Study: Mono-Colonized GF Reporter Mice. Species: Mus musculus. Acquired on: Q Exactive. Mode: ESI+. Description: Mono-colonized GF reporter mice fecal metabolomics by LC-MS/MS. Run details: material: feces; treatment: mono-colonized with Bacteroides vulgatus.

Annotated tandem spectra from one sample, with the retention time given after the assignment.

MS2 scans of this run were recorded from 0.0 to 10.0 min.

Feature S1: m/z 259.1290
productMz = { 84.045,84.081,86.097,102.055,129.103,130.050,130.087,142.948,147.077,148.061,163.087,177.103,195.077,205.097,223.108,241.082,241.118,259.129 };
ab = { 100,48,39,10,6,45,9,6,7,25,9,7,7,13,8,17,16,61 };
assignment = ["C4H6NO+","C5H10N+","C5H12N+","C4H8NO2+","C6H13N2O+","C5H8NO3+","C6H12NO2+","","C5H11N2O3+","C5H10NO4+","C9H11N2O+ loss of C2H8O4","C10H13N2O+ loss of CH6O4","C9H11N2O3+ loss of C2H8O2","C11H13N2O2+ loss of 3 H2O","C11H15N2O3+ loss of 2 H2O","","C11H17N2O4+ loss of H2O","C11H19N2O5+ precursor"]
ID: C11H19N2O5+; most likely C11H18N2O5 as [M+H]+. No structure assigned. Class: Carboxylic acids and derivatives. Confidence 0.95. Retention 0.3 min.

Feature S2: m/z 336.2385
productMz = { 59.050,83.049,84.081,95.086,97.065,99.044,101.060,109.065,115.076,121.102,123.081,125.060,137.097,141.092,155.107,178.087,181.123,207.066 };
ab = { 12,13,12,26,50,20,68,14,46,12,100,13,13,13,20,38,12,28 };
assignment = ["C3H7O+","C5H7O+","","C7H11+","C6H9O+","C5H7O2+","C5H9O2+","C7H9O+","C6H11O2+","C9H13+","C8H11O+","C7H9O2+","C9H13O+","C8H13O2+","C9H15O2+","C10H12NO2+","C11H17O2+",""]
ID: Composition C16H34NO6+; not identified further. Confidence 0.94. Retention 2.5 min.

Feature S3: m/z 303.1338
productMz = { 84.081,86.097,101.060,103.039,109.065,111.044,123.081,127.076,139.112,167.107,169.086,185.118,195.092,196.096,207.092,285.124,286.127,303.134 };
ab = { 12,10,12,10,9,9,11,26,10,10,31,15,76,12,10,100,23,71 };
assignment = ["C5H10N+","C5H12N+","C5H9O2+","C4H7O3+","C7H9O+","C6H7O2+","C8H11O+","C7H11O2+","C9H15O+","C10H15O2+","C9H13O3+","","C13H11N2+","","C14H11N2+ loss of C2H8O4","C16H17N2O3+ loss of H2O","","C16H19N2O4+ precursor"]
ID: Best ion formula, uncertain: C16H19N2O4+. Confidence 0.59. Retention 2.2 min.

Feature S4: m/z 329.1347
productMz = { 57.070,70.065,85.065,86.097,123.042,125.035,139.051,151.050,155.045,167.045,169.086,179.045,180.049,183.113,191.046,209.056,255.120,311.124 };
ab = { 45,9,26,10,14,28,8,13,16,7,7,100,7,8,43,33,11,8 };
assignment = ["C4H9+","C4H8N+","C5H9O+","C5H12N+","","C5H5N2O2+","C6H7N2O2+","C7H7N2O2+","C6H7N2O3+","C7H7N2O3+","C9H13O3+","C8H7N2O3+","","C9H15N2O2+","","C9H9N2O4+","","C14H19N2O6+ loss of H2O"]
ID: C14H21N2O7+; most likely C14H20N2O7 as [M+H]+. No structure assigned. Confidence 0.96. Retention 2.6 min.

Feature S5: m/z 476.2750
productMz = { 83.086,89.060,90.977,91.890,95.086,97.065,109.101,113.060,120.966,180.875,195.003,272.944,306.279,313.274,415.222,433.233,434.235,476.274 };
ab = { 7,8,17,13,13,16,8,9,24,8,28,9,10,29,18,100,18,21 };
assignment = ["C6H11+","","","","C7H11+","","C8H13+","","","","C3H9NaO6P+","","","C19H37O3+","C19H37NaO6P+ loss of C2H7NO","C19H39NaO7P+ loss of C2H5N","","C21H44NNaO7P+ precursor"]
ID: [M+Na]+ of C21H44NO7P. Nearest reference: LPE 16:0; the fit is partial. (lysophosphatidylethanolamine). Retention 5.2 min.

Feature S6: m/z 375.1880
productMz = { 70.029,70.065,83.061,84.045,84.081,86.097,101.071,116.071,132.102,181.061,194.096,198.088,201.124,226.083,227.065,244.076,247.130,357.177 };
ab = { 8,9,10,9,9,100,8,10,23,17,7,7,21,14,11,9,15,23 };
assignment = ["C3H4NO+","C4H8N+","C4H7N2+","C4H6NO+","C5H10N+","C5H12N+","C4H9N2O+","C5H10NO2+","C6H14NO2+","C8H9N2O3+","C14H12N+","C8H12N3O3+","C9H17N2O3+","C9H12N3O4+","","","C10H19N2O5+","C15H25N4O6+ loss of H2O"]
ID: C15H27N4O7+; most likely C15H26N4O7 as [M+H]+. No structure assigned. Class: Carboxylic acids and derivatives. Confidence 0.98. Retention 1.4 min.

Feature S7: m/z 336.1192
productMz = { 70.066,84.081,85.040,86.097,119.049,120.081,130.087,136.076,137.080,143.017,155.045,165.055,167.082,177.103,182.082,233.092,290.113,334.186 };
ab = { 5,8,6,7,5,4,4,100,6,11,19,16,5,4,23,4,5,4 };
assignment = ["C4H8N+","C5H10N+","C3H5N2O+","C5H12N+","C8H7O+","C8H10N+","C6H12NO2+","C8H10NO+","","","C6H7N2O3+","C9H9O3+","C8H11N2O2+","C10H13N2O+","C9H12NO3+","C12H13N2O3+","C14H16N3O4+ loss of CH2O2",""]
ID: Best ion formula, uncertain: C15H18N3O6+. Confidence 0.66. Retention 0.8 min.
Chance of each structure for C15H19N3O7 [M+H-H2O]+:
Asp-Gly-Tyr, NC(CC(=O)O)C(=O)NCC(=O)NC(Cc1ccc(O)cc1)C(=O)O, p=0.11
other, p=0.89

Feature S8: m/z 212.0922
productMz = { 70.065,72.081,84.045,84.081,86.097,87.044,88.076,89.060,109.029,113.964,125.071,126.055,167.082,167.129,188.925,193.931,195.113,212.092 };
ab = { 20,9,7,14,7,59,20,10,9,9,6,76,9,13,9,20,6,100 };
assignment = ["C4H8N+","C4H10N+","C4H6NO+","C5H10N+","","C4H7O2+","C4H10NO+","C4H9O2+","C6H5O2+","","","C6H8NO2+ loss of C4H6O2","","","","","","C10H14NO4+ precursor"]
ID: Composition C10H14NO4+; not identified further. May be an in-source fragment. Confidence 0.99. Retention 0.5 min.

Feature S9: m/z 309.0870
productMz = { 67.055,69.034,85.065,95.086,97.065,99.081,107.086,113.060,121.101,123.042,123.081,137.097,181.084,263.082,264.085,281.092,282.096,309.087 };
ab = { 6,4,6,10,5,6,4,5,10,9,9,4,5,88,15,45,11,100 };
assignment = ["C5H7+","C4H5O+","","","","","","","","","","","","C16H11N2O2+ loss of CH2O2","","C16H13N2O3+ loss of CO","","C17H13N2O4+ precursor"]
ID: C17H13N2O4+; most likely C17H12N2O4 as [M+H]+. No structure assigned. Confidence 0.85. Retention 3.5 min.
Chance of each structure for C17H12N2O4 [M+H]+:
Flazin, O=C(O)c1cc2c([nH]c3ccccc32)c(-c2ccc(CO)o2)n1, p=0.52
other, p=0.48

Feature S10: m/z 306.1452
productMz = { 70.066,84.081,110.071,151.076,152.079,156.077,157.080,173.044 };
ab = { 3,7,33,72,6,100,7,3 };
assignment = ["","C5H10N+","C5H8N3+","C9H11O2+","","C6H10N3O2+","",""]
ID: C15H20N3O4+; most likely C15H19N3O4 as [M+H]+. No structure assigned. Class: Carboxylic acids and derivatives. Confidence 0.95. Retention 0.5 min.
Chance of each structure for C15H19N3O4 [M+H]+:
COc1cc(C(C)NC(Cc2cnc[nH]2)C(=O)O)ccc1O (in silico), p=0.16
other, p=0.84

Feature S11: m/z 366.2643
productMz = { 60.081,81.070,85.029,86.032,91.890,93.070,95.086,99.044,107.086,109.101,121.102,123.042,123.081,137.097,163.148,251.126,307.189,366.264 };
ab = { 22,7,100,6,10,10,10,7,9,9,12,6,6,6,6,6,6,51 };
assignment = ["C3H10N+","C6H9+","C4H5O2+","","","C7H9+","C7H11+","C5H7O2+","C8H11+","C8H13+","C9H13+","","C8H11O+","C9H13O+","C12H19+","","","C21H36NO4+ precursor"]
ID: Lipid: CAR 14:3 (C21H35NO4, [M+H]+). Retention 4.2 min.

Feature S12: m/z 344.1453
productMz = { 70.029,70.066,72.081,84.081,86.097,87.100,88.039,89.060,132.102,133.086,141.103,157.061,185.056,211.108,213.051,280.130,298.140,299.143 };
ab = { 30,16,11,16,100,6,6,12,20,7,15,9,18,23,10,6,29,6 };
assignment = ["C3H4NO+","C4H8N+","C4H10N+","C5H10N+","C5H12N+","","C3H6NO2+","C4H9O2+","C6H14NO2+","C6H13O3+","C7H13N2O+","C6H9N2O3+","C7H9N2O4+","C10H15N2O3+","C8H9N2O5+","C13H18N3O4+ loss of CH2O2 + H2O","C13H20N3O5+ loss of CH2O2",""]
ID: C14H22N3O7+; most likely C14H21N3O7 as [M+H]+. No structure assigned. Class: Carboxylic acids and derivatives. Confidence 0.85. Retention 1.1 min.

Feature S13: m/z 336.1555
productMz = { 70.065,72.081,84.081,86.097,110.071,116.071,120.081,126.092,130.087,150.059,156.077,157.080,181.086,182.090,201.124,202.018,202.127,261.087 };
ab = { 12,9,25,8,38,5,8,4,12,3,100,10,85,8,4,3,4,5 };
assignment = ["C4H8N+","C4H10N+","C5H10N+","C5H12N+","C5H8N3+","C5H10NO2+","C8H10N+","","C6H12NO2+","","C6H10N3O2+","","C10H13O3+","","C9H17N2O3+","","","C13H13N2O4+ loss of C3H9NO"]
ID: C16H22N3O5+; most likely C16H21N3O5 as [M+H]+. No structure assigned. Class: Carboxylic acids and derivatives. Confidence 0.96. Retention 0.5 min.
Chance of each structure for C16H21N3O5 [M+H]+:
COc1cc(C(C)NC(Cc2cnc[nH]2)C(=O)O)cc(OC)c1O (in silico), p=0.15
other, p=0.85

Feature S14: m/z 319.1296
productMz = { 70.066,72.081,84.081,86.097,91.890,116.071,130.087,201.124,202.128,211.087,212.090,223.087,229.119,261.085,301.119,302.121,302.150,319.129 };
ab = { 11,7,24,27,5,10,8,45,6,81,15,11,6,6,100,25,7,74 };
assignment = ["C4H8N+","C4H10N+","C5H10N+","C5H12N+","","C5H10NO2+","C6H12NO2+","","","C13H11N2O+","","C14H11N2O+ loss of C2H8O4","","","C16H17N2O4+ loss of H2O","","","C16H19N2O5+ precursor"]
ID: C16H19N2O5+; most likely C16H18N2O5 as [M+H]+. No structure assigned. Confidence 0.78. Retention 0.7 min.
Chance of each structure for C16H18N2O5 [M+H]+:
1-(9H-pyrido[3,4-b]indol-1-yl)pentane-1,2,3,4,5-pentol, OCC(O)C(O)C(O)C(O)c1nccc2c1[nH]c1ccccc12 (in silico), p=0.11
OCc1cc2c([nH]c3ccccc32)c(C(O)C(O)C(O)CO)n1, p=0.06
1-(1H-perimidin-2-yl)pentane-1,2,3,4,5-pentol, OCC(O)C(O)C(O)C(O)C1=Nc2cccc3cccc(c23)N1, p=0.04
other, p=0.79

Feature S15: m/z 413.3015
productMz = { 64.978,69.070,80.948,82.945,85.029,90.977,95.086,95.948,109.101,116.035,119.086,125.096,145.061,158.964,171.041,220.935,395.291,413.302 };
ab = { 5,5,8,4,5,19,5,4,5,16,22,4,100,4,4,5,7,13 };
assignment = ["","C5H9+","","","C4H5O2+","","C7H11+","","C8H13+","C4H6NO3+","C9H11+","","C5H9N2O3+","","C6H7N2O4+","","C22H39N2O4+ loss of H2O","C22H41N2O5+ precursor"]
ID: Composition C22H41N2O5+; not identified further. This ion alone may not settle the call. Confidence 0.98. Retention 5.4 min.
